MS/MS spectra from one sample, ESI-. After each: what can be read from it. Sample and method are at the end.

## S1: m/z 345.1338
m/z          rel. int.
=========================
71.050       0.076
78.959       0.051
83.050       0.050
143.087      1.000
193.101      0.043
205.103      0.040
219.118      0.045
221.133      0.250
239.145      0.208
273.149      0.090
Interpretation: Ion C19H21O6-, likely [M-H]- of C19H22O6; structure open. Confidence 0.97. RT 4.7 min. Energy setting: 60.
Assigned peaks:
273.149 C17H21O3- (C2O3 lost)
239.145 C17H19O- (C2H2O5 lost)
221.133 C17H17- (C2H4O6 lost)
219.118 C17H15- (C2H6O6 lost)
193.101 C15H13- (C4H8O6 lost)
143.087 C11H11-
83.050 C5H7O-
71.050 C4H7O-
Structure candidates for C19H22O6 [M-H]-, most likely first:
Gibberellic acid, C=C1CC23CC1(O)CCC2C12C=CC(O)C(C)(C(=O)O1)C2C3C(=O)O: 9%
Gibberellin A30, C=C1CC23CC1C(O)CC2C12C=CC(O)C(C)(C(=O)O1)C2C3C(=O)O: 9%
C=C1CC23CC1(O)CCC2C1=CC2OC(=O)C(C)(C2O)C1C3C(=O)O: 9%
Gibberellenic acid, C=C1CC23CC1(O)CCC2=C1C=CC(O)C(C)(C(=O)O)C1C3C(=O)O: 4%
not listed: 69%

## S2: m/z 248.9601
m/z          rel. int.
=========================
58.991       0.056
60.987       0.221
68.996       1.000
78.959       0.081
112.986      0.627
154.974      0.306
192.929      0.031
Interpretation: The ion is C4F6NaO4-. This ion alone may not settle the call. Confidence 0.96. RT 4.7 min. Energy setting: 60.
Assigned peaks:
154.974 C2F4NaO2- (C2F2O2 lost)
112.986 C2F3O2- (C2F3NaO2 lost)
68.996 CF3- (C3F3NaO4 lost)

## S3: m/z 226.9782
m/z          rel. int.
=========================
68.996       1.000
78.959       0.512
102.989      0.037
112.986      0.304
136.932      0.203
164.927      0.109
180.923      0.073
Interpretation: The ion is C4HF6O4-. Confidence 0.98. RT 4.8 min. Energy setting: 60.
Assigned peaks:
112.986 C2F3O2- (C2HF3O2 lost)
68.996 CF3- (C3HF3O4 lost)

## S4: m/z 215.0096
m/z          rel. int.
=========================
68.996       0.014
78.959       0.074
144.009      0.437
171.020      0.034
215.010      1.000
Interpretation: Ion C10H3N2O4-, likely [M-H]- of C10H4N2O4; structure open. Confidence 0.98. RT 4.8 min. Energy setting: 60.
Structure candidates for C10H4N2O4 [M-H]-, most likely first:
pyrrolo[3,4-f]isoindole-1,3,5,7-tetrone, O=c1[nH]c(=O)c2cc3c(=O)[nH]c(=O)c3cc12: 49%
pyrrolo[3,4-e]isoindole-1,3,6,8-tetrone, O=c1[nH]c(=O)c2c1ccc1c(=O)[nH]c(=O)c12: 11%
3,5-diiminofuro[3,4-f][2]benzofuran-1,7-dione, N=c1oc(=O)c2cc3c(=O)oc(=N)c3cc12: 4%
not listed: 36%

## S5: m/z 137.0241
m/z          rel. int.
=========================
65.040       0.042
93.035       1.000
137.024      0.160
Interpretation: Ion C7H5O3-, likely [M-H]- of C7H6O3; structure open. Confidence 0.99. RT 4.9 min. Energy setting: 60.
Assigned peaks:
137.024 C7H5O3- (precursor)
93.035 C6H5O- (CO2 lost)
65.040 C5H5- (C2O3 lost)
Structure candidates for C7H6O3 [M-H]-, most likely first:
Salicylic acid, O=C(O)c1ccccc1O: 13%
4-Hydroxybenzoic acid, O=C(O)c1ccc(O)cc1: 13%
O=C(O)C1=CC(=CO)C=C1: 7%
3-hydroxybenzoic acid, O=C(O)c1cccc(O)c1: 6%
not listed: 61%

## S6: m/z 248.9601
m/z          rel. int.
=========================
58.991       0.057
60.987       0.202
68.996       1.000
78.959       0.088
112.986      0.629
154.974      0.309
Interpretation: The ion is C4F6NaO4-. This ion alone may not settle the call. Confidence 0.96. RT 4.9 min. Energy setting: 60.
Assigned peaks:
154.974 C2F4NaO2- (C2F2O2 lost)
112.986 C2F3O2- (C2F3NaO2 lost)
68.996 CF3- (C3F3NaO4 lost)

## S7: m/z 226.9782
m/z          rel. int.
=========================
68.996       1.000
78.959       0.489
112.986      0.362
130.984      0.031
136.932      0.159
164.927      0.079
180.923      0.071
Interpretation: The ion is C4HF6O4-. Confidence 0.98. RT 5.0 min. Energy setting: 60.
Assigned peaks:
112.986 C2F3O2- (C2HF3O2 lost)
68.996 CF3- (C3HF3O4 lost)

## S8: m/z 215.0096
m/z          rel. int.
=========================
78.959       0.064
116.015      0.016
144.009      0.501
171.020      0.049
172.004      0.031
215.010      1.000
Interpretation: Ion C10H3N2O4-, likely [M-H]- of C10H4N2O4; structure open. Confidence 0.99. RT 5.0 min. Energy setting: 60.
Structure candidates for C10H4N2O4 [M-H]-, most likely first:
pyrrolo[3,4-f]isoindole-1,3,5,7-tetrone, O=c1[nH]c(=O)c2cc3c(=O)[nH]c(=O)c3cc12: 49%
pyrrolo[3,4-e]isoindole-1,3,6,8-tetrone, O=c1[nH]c(=O)c2c1ccc1c(=O)[nH]c(=O)c12: 11%
3,5-diiminofuro[3,4-f][2]benzofuran-1,7-dione, N=c1oc(=O)c2cc3c(=O)oc(=N)c3cc12: 4%
not listed: 36%

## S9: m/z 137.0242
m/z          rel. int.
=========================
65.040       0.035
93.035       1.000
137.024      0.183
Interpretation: Ion C7H5O3-, likely [M-H]- of C7H6O3; structure open. Confidence 0.99. RT 5.0 min. Energy setting: 60.
Assigned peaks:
137.024 C7H5O3- (precursor)
93.035 C6H5O- (CO2 lost)
Structure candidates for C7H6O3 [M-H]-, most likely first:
Salicylic acid, O=C(O)c1ccccc1O: 16%
4-Hydroxybenzoic acid, O=C(O)c1ccc(O)cc1: 16%
not listed: 68%

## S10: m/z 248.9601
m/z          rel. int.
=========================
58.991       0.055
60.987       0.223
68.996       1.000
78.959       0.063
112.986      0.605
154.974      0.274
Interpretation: The ion is C4F6NaO4-. This ion alone may not settle the call. Confidence 0.96. RT 5.0 min. Energy setting: 60.
Assigned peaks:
154.974 C2F4NaO2- (C2F2O2 lost)
112.986 C2F3O2- (C2F3NaO2 lost)
68.996 CF3- (C3F3NaO4 lost)

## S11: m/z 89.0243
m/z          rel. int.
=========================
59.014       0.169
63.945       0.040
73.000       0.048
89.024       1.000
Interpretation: Ion C3H5O3-, likely [M-H]- of C3H6O3; structure open. Confidence 0.96. RT 5.1 min. Energy setting: 60.
Assigned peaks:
89.024 C3H5O3- (precursor)
59.014 C2H3O2- (CH2O lost)
Structure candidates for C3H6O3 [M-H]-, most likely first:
3-hydroxypropionic acid, O=C(O)CCO: 36%
3-(hydroxymethyl)oxiran-2-ol, OCC1OC1O: 10%
Methoxyacetic acid, COCC(=O)O: 10%
not listed: 44%

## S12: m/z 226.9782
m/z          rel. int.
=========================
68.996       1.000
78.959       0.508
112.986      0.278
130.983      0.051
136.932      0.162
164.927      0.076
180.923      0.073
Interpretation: The ion is C4HF6O4-. Confidence 0.98. RT 5.1 min. Energy setting: 60.
Assigned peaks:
112.986 C2F3O2- (C2HF3O2 lost)
68.996 CF3- (C3HF3O4 lost)

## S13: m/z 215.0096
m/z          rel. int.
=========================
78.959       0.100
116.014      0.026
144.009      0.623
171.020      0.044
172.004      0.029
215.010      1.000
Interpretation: Ion C10H3N2O4-, likely [M-H]- of C10H4N2O4; structure open. Confidence 0.99. RT 5.1 min. Energy setting: 60.
Structure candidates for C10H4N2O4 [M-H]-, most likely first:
pyrrolo[3,4-f]isoindole-1,3,5,7-tetrone, O=c1[nH]c(=O)c2cc3c(=O)[nH]c(=O)c3cc12: 49%
pyrrolo[3,4-e]isoindole-1,3,6,8-tetrone, O=c1[nH]c(=O)c2c1ccc1c(=O)[nH]c(=O)c12: 11%
3,5-diiminofuro[3,4-f][2]benzofuran-1,7-dione, N=c1oc(=O)c2cc3c(=O)oc(=N)c3cc12: 4%
not listed: 36%

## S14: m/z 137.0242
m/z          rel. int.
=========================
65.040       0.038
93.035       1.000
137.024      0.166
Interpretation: Ion C7H5O3-, likely [M-H]- of C7H6O3; structure open. Confidence 0.99. RT 5.2 min. Energy setting: 60.
Assigned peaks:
137.024 C7H5O3- (precursor)
93.035 C6H5O- (CO2 lost)
Structure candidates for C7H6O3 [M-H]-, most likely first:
Salicylic acid, O=C(O)c1ccccc1O: 26%
4-Hydroxybenzoic acid, O=C(O)c1ccc(O)cc1: 14%
O=C(O)C1=CC(=CO)C=C1: 7%
3-hydroxybenzoic acid, O=C(O)c1cccc(O)c1: 6%
not listed: 47%

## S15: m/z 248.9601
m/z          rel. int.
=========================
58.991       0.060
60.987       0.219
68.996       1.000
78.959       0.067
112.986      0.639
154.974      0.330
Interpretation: The ion is C4F6NaO4-. This ion alone may not settle the call. Confidence 0.96. RT 5.2 min. Energy setting: 60.
Assigned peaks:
154.974 C2F4NaO2- (C2F2O2 lost)
112.986 C2F3O2- (C2F3NaO2 lost)
68.996 CF3- (C3F3NaO4 lost)

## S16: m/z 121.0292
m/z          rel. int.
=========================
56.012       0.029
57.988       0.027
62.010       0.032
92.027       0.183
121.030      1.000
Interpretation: Ion C7H5O2-, likely [M-H]- of C7H6O2; structure open. Confidence 0.94. RT 5.2 min. Energy setting: 60.
Assigned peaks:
121.030 C7H5O2- (precursor)
92.027 C6H4O-•
Structure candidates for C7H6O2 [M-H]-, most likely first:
4-hydroxybenzaldehyde, O=Cc1ccc(O)cc1: 36%
2-Hydroxybenzaldehyde, O=Cc1ccccc1O: 13%
not listed: 51%

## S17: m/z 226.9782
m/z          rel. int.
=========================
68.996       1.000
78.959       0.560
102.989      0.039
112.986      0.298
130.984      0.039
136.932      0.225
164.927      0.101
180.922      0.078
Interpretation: The ion is C4HF6O4-. Confidence 0.98. RT 5.3 min. Energy setting: 60.
Assigned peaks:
112.986 C2F3O2- (C2HF3O2 lost)
68.996 CF3- (C3HF3O4 lost)

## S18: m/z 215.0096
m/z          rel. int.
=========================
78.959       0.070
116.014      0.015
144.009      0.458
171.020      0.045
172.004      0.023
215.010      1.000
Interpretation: Ion C10H3N2O4-, likely [M-H]- of C10H4N2O4; structure open. Confidence 0.99. RT 5.3 min. Energy setting: 60.
Structure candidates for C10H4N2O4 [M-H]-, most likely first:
pyrrolo[3,4-f]isoindole-1,3,5,7-tetrone, O=c1[nH]c(=O)c2cc3c(=O)[nH]c(=O)c3cc12: 49%
pyrrolo[3,4-e]isoindole-1,3,6,8-tetrone, O=c1[nH]c(=O)c2c1ccc1c(=O)[nH]c(=O)c12: 11%
3,5-diiminofuro[3,4-f][2]benzofuran-1,7-dione, N=c1oc(=O)c2cc3c(=O)oc(=N)c3cc12: 4%
not listed: 36%

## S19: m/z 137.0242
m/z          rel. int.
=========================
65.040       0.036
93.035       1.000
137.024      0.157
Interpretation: Ion C7H5O3-, likely [M-H]- of C7H6O3; structure open. Confidence 0.99. RT 5.3 min. Energy setting: 60.
Assigned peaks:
137.024 C7H5O3- (precursor)
93.035 C6H5O- (CO2 lost)
Structure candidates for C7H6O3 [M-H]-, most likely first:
Salicylic acid, O=C(O)c1ccccc1O: 33%
4-Hydroxybenzoic acid, O=C(O)c1ccc(O)cc1: 18%
not listed: 49%

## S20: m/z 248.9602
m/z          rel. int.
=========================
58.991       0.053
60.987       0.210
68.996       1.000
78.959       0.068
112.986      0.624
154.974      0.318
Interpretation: The ion is C4F6NaO4-. This ion alone may not settle the call. Confidence 0.96. RT 5.3 min. Energy setting: 60.
Assigned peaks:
154.974 C2F4NaO2- (C2F2O2 lost)
112.986 C2F3O2- (C2F3NaO2 lost)
68.996 CF3- (C3F3NaO4 lost)

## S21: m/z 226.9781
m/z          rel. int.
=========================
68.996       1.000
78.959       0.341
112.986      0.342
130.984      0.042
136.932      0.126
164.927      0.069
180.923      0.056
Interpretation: The ion is C4HF6O4-. Confidence 0.98. RT 5.4 min. Energy setting: 60.
Assigned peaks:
112.986 C2F3O2- (C2HF3O2 lost)
68.996 CF3- (C3HF3O4 lost)

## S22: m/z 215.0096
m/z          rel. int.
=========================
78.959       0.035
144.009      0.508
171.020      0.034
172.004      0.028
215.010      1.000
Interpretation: Ion C10H3N2O4-, likely [M-H]- of C10H4N2O4; structure open. Confidence 0.99. RT 5.4 min. Energy setting: 60.
Structure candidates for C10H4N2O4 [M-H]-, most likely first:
pyrrolo[3,4-f]isoindole-1,3,5,7-tetrone, O=c1[nH]c(=O)c2cc3c(=O)[nH]c(=O)c3cc12: 49%
pyrrolo[3,4-e]isoindole-1,3,6,8-tetrone, O=c1[nH]c(=O)c2c1ccc1c(=O)[nH]c(=O)c12: 11%
3,5-diiminofuro[3,4-f][2]benzofuran-1,7-dione, N=c1oc(=O)c2cc3c(=O)oc(=N)c3cc12: 4%
not listed: 36%

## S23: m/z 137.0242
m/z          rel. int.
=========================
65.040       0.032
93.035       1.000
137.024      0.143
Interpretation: Ion C7H5O3-, likely [M-H]- of C7H6O3; structure open. Confidence 0.91. RT 5.4 min. Energy setting: 60.
Assigned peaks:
137.024 C7H5O3- (precursor)
93.035 C6H5O- (CO2 lost)
Structure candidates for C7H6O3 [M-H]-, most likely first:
Salicylic acid, O=C(O)c1ccccc1O: 40%
4-Hydroxybenzoic acid, O=C(O)c1ccc(O)cc1: 13%
5-oxocyclohexa-1,3-diene-1-carboxylic acid, O=C1C=CC=C(C(=O)O)C1: 4%
not listed: 43%

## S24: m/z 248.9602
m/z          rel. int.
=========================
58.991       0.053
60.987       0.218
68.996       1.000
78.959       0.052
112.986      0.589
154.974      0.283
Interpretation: The ion is C4F6NaO4-. This ion alone may not settle the call. Confidence 0.96. RT 5.5 min. Energy setting: 60.
Assigned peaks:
154.974 C2F4NaO2- (C2F2O2 lost)
112.986 C2F3O2- (C2F3NaO2 lost)
68.996 CF3- (C3F3NaO4 lost)

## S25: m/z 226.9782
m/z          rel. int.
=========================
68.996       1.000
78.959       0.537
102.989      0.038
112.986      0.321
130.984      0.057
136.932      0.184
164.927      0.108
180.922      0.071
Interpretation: The ion is C4HF6O4-. Confidence 0.98. RT 5.6 min. Energy setting: 60.
Assigned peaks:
112.986 C2F3O2- (C2HF3O2 lost)
68.996 CF3- (C3HF3O4 lost)

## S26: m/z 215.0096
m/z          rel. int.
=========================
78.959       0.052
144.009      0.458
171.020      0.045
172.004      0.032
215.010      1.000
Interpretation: Ion C10H3N2O4-, likely [M-H]- of C10H4N2O4; structure open. Confidence 0.99. RT 5.6 min. Energy setting: 60.
Structure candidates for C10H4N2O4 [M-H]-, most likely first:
pyrrolo[3,4-f]isoindole-1,3,5,7-tetrone, O=c1[nH]c(=O)c2cc3c(=O)[nH]c(=O)c3cc12: 49%
pyrrolo[3,4-e]isoindole-1,3,6,8-tetrone, O=c1[nH]c(=O)c2c1ccc1c(=O)[nH]c(=O)c12: 11%
3,5-diiminofuro[3,4-f][2]benzofuran-1,7-dione, N=c1oc(=O)c2cc3c(=O)oc(=N)c3cc12: 4%
not listed: 36%

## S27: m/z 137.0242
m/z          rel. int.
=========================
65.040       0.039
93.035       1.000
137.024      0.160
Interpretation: Ion C7H5O3-, likely [M-H]- of C7H6O3; structure open. Confidence 0.91. RT 5.6 min. Energy setting: 60.
Assigned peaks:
137.024 C7H5O3- (precursor)
93.035 C6H5O- (CO2 lost)
Structure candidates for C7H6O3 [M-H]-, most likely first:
Salicylic acid, O=C(O)c1ccccc1O: 40%
4-Hydroxybenzoic acid, O=C(O)c1ccc(O)cc1: 13%
5-oxocyclohexa-1,3-diene-1-carboxylic acid, O=C1C=CC=C(C(=O)O)C1: 4%
not listed: 43%

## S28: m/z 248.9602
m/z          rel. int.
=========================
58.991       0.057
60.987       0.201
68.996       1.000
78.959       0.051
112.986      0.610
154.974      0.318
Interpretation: The ion is C4F6NaO4-. This ion alone may not settle the call. Confidence 0.96. RT 5.6 min. Energy setting: 60.
Assigned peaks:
154.974 C2F4NaO2- (C2F2O2 lost)
112.986 C2F3O2- (C2F3NaO2 lost)
68.996 CF3- (C3F3NaO4 lost)

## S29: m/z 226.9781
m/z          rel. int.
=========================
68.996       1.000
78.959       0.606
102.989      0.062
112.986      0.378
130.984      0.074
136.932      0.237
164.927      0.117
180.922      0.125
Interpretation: The ion is C4HF6O4-. Confidence 0.98. RT 5.7 min. Energy setting: 60.
Assigned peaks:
112.986 C2F3O2- (C2HF3O2 lost)
68.996 CF3- (C3HF3O4 lost)

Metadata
Instrument: Thermo Q Exactive Orbitrap
Study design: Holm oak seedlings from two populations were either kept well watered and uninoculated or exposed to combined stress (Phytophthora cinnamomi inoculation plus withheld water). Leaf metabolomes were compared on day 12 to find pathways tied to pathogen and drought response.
Sample metadata: run type: standard; method: negative mode; material: salicylic acid, abscisic acid, jasmonic acid, hydroxytyrosol mix; chromatography: Reversed phase; ACQUITY UPLC BEH C18 (100 x 2.1mm,1.7um)
Project: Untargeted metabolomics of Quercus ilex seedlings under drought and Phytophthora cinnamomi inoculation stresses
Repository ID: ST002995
